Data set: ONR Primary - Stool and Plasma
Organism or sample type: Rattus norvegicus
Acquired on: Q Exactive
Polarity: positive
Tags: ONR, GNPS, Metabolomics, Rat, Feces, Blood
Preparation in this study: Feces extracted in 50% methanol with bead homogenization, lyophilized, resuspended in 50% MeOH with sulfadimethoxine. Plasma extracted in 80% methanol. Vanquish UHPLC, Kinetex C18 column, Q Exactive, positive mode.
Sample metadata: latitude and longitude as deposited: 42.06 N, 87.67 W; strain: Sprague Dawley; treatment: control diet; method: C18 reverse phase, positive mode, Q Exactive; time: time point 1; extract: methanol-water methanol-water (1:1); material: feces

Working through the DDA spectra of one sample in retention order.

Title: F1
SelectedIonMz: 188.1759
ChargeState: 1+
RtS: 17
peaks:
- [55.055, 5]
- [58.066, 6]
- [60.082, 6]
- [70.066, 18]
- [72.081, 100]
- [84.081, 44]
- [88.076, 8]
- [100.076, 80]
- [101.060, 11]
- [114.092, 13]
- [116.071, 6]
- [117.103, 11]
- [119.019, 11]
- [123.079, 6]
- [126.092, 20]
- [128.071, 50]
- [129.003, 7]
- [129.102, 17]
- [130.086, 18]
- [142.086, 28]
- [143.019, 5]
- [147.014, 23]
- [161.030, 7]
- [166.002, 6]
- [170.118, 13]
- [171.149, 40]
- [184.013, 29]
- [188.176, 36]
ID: C9H22N3O+; most likely C9H21N3O as [M+H]+. No structure assigned. Likely class: Carboximidic acids and derivatives. (p = 0.93).
Annotated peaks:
m/z 55.055 C4H7+
m/z 58.066 C3H8N+
m/z 60.082 C3H10N+
m/z 70.066 C4H8N+
m/z 72.081 C4H10N+
m/z 84.081 C5H10N+
m/z 88.076 C4H10NO+
m/z 100.076 C5H10NO+ loss of C4H12N2
m/z 114.092 C6H12NO+ loss of C3H10N2
m/z 117.103 C5H13N2O+ loss of C4H9N
m/z 129.102 C6H13N2O+ loss of C3H9N
m/z 171.149 C9H19N2O+ loss of NH3
m/z 188.176 C9H22N3O+ (precursor)
Structure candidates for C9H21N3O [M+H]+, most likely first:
N1-Acetylspermidine, CC(=O)NCCCNCCCCN (0.18)
none of these (0.82)

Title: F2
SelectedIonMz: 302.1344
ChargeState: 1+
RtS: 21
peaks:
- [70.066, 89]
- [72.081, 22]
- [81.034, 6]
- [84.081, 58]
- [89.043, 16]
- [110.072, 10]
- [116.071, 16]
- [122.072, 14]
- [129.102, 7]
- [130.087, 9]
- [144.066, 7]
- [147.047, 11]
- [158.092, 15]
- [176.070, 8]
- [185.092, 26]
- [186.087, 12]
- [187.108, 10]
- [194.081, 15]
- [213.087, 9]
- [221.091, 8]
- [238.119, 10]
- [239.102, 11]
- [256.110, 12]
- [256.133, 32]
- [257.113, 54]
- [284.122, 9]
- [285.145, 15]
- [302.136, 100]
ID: C12H20N3O6+; most likely C12H19N3O6 as [M+H]+. No structure assigned. (p = 0.78).
Annotated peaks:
m/z 70.066 C4H8N+
m/z 72.081 C4H10N+
m/z 81.034 C5H5O+
m/z 84.081 C5H10N+
m/z 110.072 C5H8N3+
m/z 116.071 C5H10NO2+
m/z 122.072 C6H8N3+
m/z 129.102 C6H13N2O+
m/z 130.087 C6H12NO2+
m/z 144.066 C6H10NO3+
m/z 158.092 C6H12N3O2+
m/z 176.070 C10H10NO2+
m/z 185.092 C8H13N2O3+
m/z 186.087 C7H12N3O3+
m/z 187.108 C8H15N2O3+
m/z 194.081 C10H12NO3+
m/z 213.087 C9H13N2O4+ loss of C3H7NO2
m/z 238.119 C11H16N3O3+ loss of CH2O2 + H2O
m/z 239.102 C11H15N2O4+ loss of CH5NO2
m/z 257.113 C11H17N2O5+ loss of CH3NO
m/z 302.136 C12H20N3O6+ (precursor)
Structure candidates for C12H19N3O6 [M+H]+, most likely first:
Glypromate, NCC(=O)N1CCCC1C(=O)NC(CCC(=O)O)C(=O)O (0.40)
Pro-Asp-Ala, CC(NC(=O)C(CC(=O)O)NC(=O)C1CCCN1)C(=O)O (0.04)
none of these (0.56)

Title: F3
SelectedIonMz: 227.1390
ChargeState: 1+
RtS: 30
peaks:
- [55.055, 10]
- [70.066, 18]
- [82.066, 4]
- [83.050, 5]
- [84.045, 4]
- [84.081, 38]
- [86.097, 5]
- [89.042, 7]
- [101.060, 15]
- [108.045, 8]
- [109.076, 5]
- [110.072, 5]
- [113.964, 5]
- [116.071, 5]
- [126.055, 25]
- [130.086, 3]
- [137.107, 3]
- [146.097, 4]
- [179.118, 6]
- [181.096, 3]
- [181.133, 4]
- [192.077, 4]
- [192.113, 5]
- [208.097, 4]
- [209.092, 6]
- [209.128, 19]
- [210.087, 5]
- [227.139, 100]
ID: The ion is C11H19N2O3+. (p = 0.98).
Annotated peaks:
m/z 55.055 C4H7+
m/z 70.066 C4H8N+
m/z 82.066 C5H8N+
m/z 83.050 C5H7O+
m/z 84.045 C4H6NO+
m/z 84.081 C5H10N+
m/z 86.097 C5H12N+
m/z 101.060 C5H9O2+
m/z 108.045 C6H6NO+
m/z 109.076 C6H9N2+
m/z 116.071 C5H10NO2+
m/z 126.055 C6H8NO2+
m/z 130.086 C6H12NO2+ loss of C5H7NO
m/z 137.107 C8H13N2+ loss of C3H6O3
m/z 146.097 C10H12N+ loss of CH7NO3
m/z 179.118 C10H15N2O+ loss of CH4O2
m/z 181.133 C10H17N2O+ loss of CH2O2
m/z 209.128 C11H17N2O2+ loss of H2O
m/z 227.139 C11H19N2O3+ (precursor)

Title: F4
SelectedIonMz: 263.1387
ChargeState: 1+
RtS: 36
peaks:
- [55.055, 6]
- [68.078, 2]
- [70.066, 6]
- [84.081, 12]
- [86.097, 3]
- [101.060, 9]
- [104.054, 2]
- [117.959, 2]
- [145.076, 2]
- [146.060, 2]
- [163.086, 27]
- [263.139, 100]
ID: The ion is C14H19N2O3+. (p = 0.97).
Annotated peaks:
m/z 55.055 C4H7+
m/z 70.066 C4H8N+
m/z 84.081 C5H10N+
m/z 86.097 C5H12N+
m/z 101.060 C5H9O2+
m/z 145.076 C9H9N2+
m/z 146.060 C9H8NO+
m/z 163.086 C9H11N2O+
m/z 263.139 C14H19N2O3+ (precursor)

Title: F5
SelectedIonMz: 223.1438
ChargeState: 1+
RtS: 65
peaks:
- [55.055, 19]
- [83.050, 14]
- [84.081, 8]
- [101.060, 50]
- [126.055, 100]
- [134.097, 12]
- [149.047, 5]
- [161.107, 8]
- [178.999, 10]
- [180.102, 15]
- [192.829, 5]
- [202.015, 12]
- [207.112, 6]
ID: The ion is C12H19N2O2+. (p = 0.97).
Annotated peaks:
m/z 55.055 C4H7+
m/z 83.050 C5H7O+
m/z 84.081 C5H10N+
m/z 101.060 C5H9O2+
m/z 126.055 C6H8NO2+ loss of C6H11N
m/z 134.097 C9H12N+ loss of C3H7NO2
m/z 161.107 C10H13N2+ loss of C2H6O2
m/z 180.102 C10H14NO2+ loss of C2H5N
